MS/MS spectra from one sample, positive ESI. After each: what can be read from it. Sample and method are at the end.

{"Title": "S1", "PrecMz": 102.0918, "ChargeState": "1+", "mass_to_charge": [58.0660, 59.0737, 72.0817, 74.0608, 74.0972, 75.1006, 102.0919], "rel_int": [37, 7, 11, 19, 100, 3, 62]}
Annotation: Composition C5H12NO+; not identified further. Estimated probability 0.94. Elutes at 15.2 min. Energy setting: 30.
Assigned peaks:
  58.0660 C3H8N+ (C2H4O lost)
  72.0817 C4H10N+ (CH2O lost)
  74.0608 C3H8NO+ (C2H4 lost)
  74.0972 C4H12N+ (CO lost)
  102.0919 precursor

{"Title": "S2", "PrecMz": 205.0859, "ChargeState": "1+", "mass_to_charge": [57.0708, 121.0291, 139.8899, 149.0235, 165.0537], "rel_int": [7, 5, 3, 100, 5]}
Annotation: Composition C12H13O3+; not identified further. Estimated probability 1.00. Elutes at 15.4 min. Energy setting: 30.
Candidates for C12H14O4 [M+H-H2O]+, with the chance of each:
  0.27 Diethyl phthalate, CCOC(=O)c1ccccc1C(=O)OCC
  0.05 Monobutyl phthalate, CCCCOC(=O)c1ccccc1C(=O)O
  0.68 other
Assigned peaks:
  57.0708 C4H9+
  121.0291 C7H5O2+ (C5H8O lost)
  149.0235 C8H5O3+ (C4H8 lost)

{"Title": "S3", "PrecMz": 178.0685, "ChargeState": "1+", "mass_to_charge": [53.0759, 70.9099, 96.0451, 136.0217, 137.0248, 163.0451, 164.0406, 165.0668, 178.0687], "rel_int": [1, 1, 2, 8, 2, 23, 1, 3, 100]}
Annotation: Composition C10H12NS+; not identified further. Estimated probability 0.99. Elutes at 15.4 min. Energy setting: 30.
Candidates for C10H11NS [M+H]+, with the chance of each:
  0.08 2-propan-2-yl-1,3-benzothiazole, CC(C)c1nc2ccccc2s1
  0.03 6-propan-2-yl-1,3-benzothiazole, CC(C)c1ccc2ncsc2c1
  0.89 other
Assigned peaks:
  136.0217 C7H6NS+ (C3H6 lost)
  163.0451 C9H9NS+•
  178.0687 precursor

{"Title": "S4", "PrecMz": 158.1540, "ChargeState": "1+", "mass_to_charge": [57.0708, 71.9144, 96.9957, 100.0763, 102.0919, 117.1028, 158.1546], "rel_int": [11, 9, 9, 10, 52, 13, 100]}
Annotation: C9H20NO+; most likely C9H19NO as [M+H]+. No structure assigned. Estimated probability 0.92. Elutes at 15.4 min. Energy setting: 30.
Candidates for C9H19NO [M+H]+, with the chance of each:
  0.08 isovaleryl diethylamide, CCN(CC)C(=O)CC(C)C
  0.04 N,N-diethylpentanamide, CCCCC(=O)N(CC)CC
  0.03 N-(2-methylpropyl)pentanamide, CCCCC(=O)NCC(C)C
  0.85 other
Assigned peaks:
  57.0708 C4H9+
  100.0763 C5H10NO+ (C4H10 lost)
  102.0919 C5H12NO+ (C4H8 lost)
  158.1546 precursor

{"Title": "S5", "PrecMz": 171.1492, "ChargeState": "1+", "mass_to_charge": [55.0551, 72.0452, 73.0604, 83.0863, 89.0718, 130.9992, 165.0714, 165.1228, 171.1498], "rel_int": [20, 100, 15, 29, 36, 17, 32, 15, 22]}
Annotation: C9H19N2O+; most likely C9H18N2O as [M+H]+. No structure assigned. Estimated probability 0.95. Elutes at 15.2 min. Energy setting: 30.
Candidates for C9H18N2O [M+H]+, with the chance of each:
  0.25 3-Cyclohexyl-1,1-dimethylurea, CN(C)C(=O)NC1CCCCC1
  0.75 other
Assigned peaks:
  55.0551 C4H7+
  72.0452 C3H6NO+ (C6H13N lost)
  83.0863 C6H11+ (C3H8N2O lost)
  89.0718 C3H9N2O+ (C6H10 lost)
  171.1498 precursor

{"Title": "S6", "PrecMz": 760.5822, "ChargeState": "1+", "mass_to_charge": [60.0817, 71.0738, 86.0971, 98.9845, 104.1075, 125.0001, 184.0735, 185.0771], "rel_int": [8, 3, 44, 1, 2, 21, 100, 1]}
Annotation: phosphatidylcholine; PC 34:1; C42H82NO8P; [M+H]+. Sum composition; the individual chains are not resolved. Elutes at 15.3 min. Energy setting: 30.
Assigned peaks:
  60.0817 C3H10N+
  86.0971 C5H12N+
  125.0001 C2H6O4P+
  184.0735 C5H15NO4P+

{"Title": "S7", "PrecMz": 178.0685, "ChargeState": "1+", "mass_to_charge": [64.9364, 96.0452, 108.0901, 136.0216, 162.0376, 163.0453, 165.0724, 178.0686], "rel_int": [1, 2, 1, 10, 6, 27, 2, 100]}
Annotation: C10H12NS+; most likely C10H11NS as [M+H]+. No structure assigned. Estimated probability 0.96. Elutes at 15.2 min. Energy setting: 30.
Candidates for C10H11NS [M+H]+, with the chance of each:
  0.07 2-propan-2-yl-1,3-benzothiazole, CC(C)c1nc2ccccc2s1
  0.04 2-propan-2-ylthieno[2,3-b]pyridine, CC(C)c1cc2cccnc2s1
  0.89 other
Assigned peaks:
  136.0216 C7H6NS+ (C3H6 lost)
  162.0376 C9H8NS+ (CH4 lost)
  163.0453 C9H9NS+•
  178.0686 precursor

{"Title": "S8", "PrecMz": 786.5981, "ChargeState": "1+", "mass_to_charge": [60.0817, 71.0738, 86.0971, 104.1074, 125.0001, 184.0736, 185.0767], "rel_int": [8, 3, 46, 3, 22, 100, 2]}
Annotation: [M+H]+ of PC 36:2, C44H84NO8P (rule-based lipid annotation). Sum composition; the individual chains are not resolved. Elutes at 15.2 min. Energy setting: 30.
Assigned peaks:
  60.0817 C3H10N+
  86.0971 C5H12N+
  125.0001 C2H6O4P+
  184.0736 C5H15NO4P+

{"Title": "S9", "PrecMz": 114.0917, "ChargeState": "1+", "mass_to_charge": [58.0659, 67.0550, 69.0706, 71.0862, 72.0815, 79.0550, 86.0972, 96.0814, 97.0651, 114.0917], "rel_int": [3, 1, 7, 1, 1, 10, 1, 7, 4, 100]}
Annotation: Putatively Caprolactam (C6H11NO, [M+H]+): C1CCCCNC1=O The isomer Cyclohexanone oxime (ON=C1CCCCC1) fits about as well. (Organoheterocyclic compounds > Lactams). Elutes at 15.4 min. Energy setting: 30.
Assigned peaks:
  67.0550 C5H7+ (CH5NO lost)
  69.0706 C5H9+ (CH3NO lost)
  71.0862 C5H11+ (HNCO lost)
  72.0815 C4H10N+ (C2H2O lost)
  79.0550 C6H7+ (H2O + NH3 lost)
  86.0972 C5H12N+ (CO lost)
  96.0814 C6H10N+ (H2O lost)
  97.0651 C6H9O+ (NH3 lost)
  114.0917 precursor

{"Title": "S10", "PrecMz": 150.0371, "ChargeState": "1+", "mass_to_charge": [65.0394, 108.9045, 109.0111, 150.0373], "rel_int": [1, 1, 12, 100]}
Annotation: Composition C8H8NS+; not identified further. Estimated probability 1.00. Elutes at 15.5 min. Energy setting: 30.
Assigned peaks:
  65.0394 C5H5+ (C3H3NS lost)
  109.0111 C6H5S+ (C2H3N lost)
  150.0373 precursor

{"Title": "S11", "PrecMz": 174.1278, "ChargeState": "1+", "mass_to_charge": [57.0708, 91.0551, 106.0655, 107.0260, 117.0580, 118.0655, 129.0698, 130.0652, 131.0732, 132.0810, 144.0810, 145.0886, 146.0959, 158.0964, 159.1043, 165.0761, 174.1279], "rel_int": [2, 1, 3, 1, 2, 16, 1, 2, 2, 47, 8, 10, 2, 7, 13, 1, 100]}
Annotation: [M+H]+ of 2,2,4-Trimethyl-1,2-dihydroquinoline (C12H15N); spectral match. CC1=CC(C)(C)Nc2ccccc21 No standard was run, so an isomer is possible. Belongs to Organoheterocyclic compounds / Quinolines and derivatives. Elutes at 15.2 min. Energy setting: 30.
Assigned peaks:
  118.0655 C8H8N+ (C4H8 lost)
  132.0810 C9H10N+ (C3H6 lost)
  144.0810 C10H10N+ (C2H6 lost)
  145.0886 C10H11N+•
  158.0964 C11H12N+ (CH4 lost)
  159.1043 C11H13N+•
  174.1279 precursor

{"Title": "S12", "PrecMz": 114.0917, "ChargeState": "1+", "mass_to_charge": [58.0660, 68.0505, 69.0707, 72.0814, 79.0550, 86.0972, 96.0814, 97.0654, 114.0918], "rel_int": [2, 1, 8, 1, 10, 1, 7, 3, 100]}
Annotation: Composition C6H12NO+; not identified further. Estimated probability 1.00. Elutes at 15.2 min. Energy setting: 30.
Assigned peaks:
  58.0660 C3H8N+ (C3H4O lost)
  68.0505 C4H6N+ (C2H6O lost)
  69.0707 C5H9+ (CH3NO lost)
  72.0814 C4H10N+ (C2H2O lost)
  79.0550 C6H7+ (H2O + NH3 lost)
  86.0972 C5H12N+ (CO lost)
  96.0814 C6H10N+ (H2O lost)
  97.0654 C6H9O+ (NH3 lost)
  114.0918 precursor

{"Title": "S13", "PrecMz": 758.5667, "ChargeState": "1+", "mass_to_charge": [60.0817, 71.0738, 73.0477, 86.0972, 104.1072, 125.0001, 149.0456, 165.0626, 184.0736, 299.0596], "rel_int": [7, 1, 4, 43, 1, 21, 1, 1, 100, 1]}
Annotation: PC 34:2, C42H80NO8P, [M+H]+; phosphatidylcholine by its class-specific fragments. Elutes at 15.3 min. Energy setting: 30.
Assigned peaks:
  60.0817 C3H10N+
  86.0972 C5H12N+
  125.0001 C2H6O4P+
  184.0736 C5H15NO4P+

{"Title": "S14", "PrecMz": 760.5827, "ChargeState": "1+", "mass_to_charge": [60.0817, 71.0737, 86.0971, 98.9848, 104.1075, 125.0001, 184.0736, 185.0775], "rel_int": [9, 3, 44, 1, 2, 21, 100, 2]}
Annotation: Level 3: PC 34:1 | C42H82NO8P | [M+H]+. Elutes at 15.4 min. Energy setting: 30.
Assigned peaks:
  60.0817 C3H10N+
  86.0971 C5H12N+
  125.0001 C2H6O4P+
  184.0736 C5H15NO4P+

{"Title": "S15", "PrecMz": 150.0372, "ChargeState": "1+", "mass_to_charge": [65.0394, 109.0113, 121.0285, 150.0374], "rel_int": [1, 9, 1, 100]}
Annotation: Composition C8H8NS+; not identified further. Class: Benzothiazoles. Estimated probability 1.00. Elutes at 15.2 min. Energy setting: 30.
Assigned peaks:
  65.0394 C5H5+ (C3H3NS lost)
  109.0113 C6H5S+ (C2H3N lost)
  150.0374 precursor

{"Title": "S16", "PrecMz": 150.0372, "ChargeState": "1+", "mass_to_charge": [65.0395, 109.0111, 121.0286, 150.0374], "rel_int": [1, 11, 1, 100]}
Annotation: Composition C8H8NS+; not identified further. Class: Benzothiazoles. Estimated probability 1.00. Elutes at 15.3 min. Energy setting: 30.
Assigned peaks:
  65.0395 C5H5+ (C3H3NS lost)
  109.0111 C6H5S+ (C2H3N lost)
  150.0374 precursor

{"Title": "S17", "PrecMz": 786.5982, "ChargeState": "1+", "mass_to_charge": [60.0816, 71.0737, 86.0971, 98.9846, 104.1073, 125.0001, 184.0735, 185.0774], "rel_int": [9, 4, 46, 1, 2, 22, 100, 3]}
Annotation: Lipid: PC 36:2 (C44H84NO8P, [M+H]+). Only the total of carbons and double bonds is known. Elutes at 15.4 min. Energy setting: 30.
Assigned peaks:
  60.0816 C3H10N+
  86.0971 C5H12N+
  125.0001 C2H6O4P+
  184.0735 C5H15NO4P+

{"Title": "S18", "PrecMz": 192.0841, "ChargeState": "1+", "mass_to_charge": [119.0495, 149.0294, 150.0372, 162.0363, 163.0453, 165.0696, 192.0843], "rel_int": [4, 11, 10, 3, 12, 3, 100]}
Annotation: Composition C11H14NS+; not identified further. Estimated probability 0.99. Elutes at 15.3 min. Energy setting: 30.
Assigned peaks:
  149.0294 C8H7NS+•
  150.0372 C8H8NS+ (C3H6 lost)
  163.0453 C9H9NS+•
  192.0843 precursor

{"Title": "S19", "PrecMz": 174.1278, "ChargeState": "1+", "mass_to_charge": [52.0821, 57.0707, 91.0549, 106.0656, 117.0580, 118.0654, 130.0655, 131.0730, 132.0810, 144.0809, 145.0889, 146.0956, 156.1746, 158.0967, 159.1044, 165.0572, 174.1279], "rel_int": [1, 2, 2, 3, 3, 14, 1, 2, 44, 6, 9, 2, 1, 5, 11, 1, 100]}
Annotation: Neutral formula C12H15N ([M+H]+); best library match 2,2,4-Trimethyl-1,2-dihydroquinoline, SMILES CC1=CC(C)(C)Nc2ccccc21. Belongs to Organoheterocyclic compounds / Quinolines and derivatives. Elutes at 15.4 min. Energy setting: 30.
Assigned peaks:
  118.0654 C8H8N+ (C4H8 lost)
  132.0810 C9H10N+ (C3H6 lost)
  144.0809 C10H10N+ (C2H6 lost)
  145.0889 C10H11N+•
  158.0967 C11H12N+ (CH4 lost)
  159.1044 C11H13N+•
  174.1279 precursor

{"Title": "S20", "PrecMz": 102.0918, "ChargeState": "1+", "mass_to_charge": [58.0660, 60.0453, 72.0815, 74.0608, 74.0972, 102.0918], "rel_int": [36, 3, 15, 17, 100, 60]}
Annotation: Composition C5H12NO+; not identified further. Estimated probability 0.94. Elutes at 15.4 min. Energy setting: 30.
Assigned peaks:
  58.0660 C3H8N+ (C2H4O lost)
  72.0815 C4H10N+ (CH2O lost)
  74.0608 C3H8NO+ (C2H4 lost)
  74.0972 C4H12N+ (CO lost)
  102.0918 precursor

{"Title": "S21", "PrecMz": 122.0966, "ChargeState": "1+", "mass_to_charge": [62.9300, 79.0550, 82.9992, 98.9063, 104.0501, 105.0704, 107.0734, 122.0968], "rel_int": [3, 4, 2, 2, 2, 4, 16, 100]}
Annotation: C8H12N+; most likely C8H11N as [M+H]+. No structure assigned. Class: Benzene and substituted derivatives. Estimated probability 0.97. Elutes at 15.3 min. Energy setting: 30.
Candidates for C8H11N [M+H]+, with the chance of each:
  0.41 2,5-Xylidine, Cc1ccc(C)c(N)c1
  0.10 2,4-Dimethylaniline, Cc1ccc(N)c(C)c1
  0.10 3,5-Xylidine, Cc1cc(C)cc(N)c1
  0.39 other
Assigned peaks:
  79.0550 C6H7+ (C2H5N lost)
  105.0704 C8H9+ (NH3 lost)
  107.0734 C7H9N+•
  122.0968 precursor

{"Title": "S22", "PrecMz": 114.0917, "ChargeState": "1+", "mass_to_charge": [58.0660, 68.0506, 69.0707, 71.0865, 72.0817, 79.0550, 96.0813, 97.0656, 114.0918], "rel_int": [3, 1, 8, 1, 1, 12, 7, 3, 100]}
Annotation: Composition C6H12NO+; not identified further. Estimated probability 1.00. Elutes at 15.3 min. Energy setting: 30.
Assigned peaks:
  58.0660 C3H8N+ (C3H4O lost)
  68.0506 C4H6N+ (C2H6O lost)
  69.0707 C5H9+ (CH3NO lost)
  71.0865 C5H11+ (HNCO lost)
  72.0817 C4H10N+ (C2H2O lost)
  79.0550 C6H7+ (H2O + NH3 lost)
  96.0813 C6H10N+ (H2O lost)
  97.0656 C6H9O+ (NH3 lost)
  114.0918 precursor

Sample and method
Sample origin: Homo sapiens
MS platform: Thermo Q Exactive Orbitrap
Method: positive mode, reversed phase
Material: cultured cells
Treatment: normoxia (control)
Strain: 5637 bladder cancer cell line
Time: 24 h
Sample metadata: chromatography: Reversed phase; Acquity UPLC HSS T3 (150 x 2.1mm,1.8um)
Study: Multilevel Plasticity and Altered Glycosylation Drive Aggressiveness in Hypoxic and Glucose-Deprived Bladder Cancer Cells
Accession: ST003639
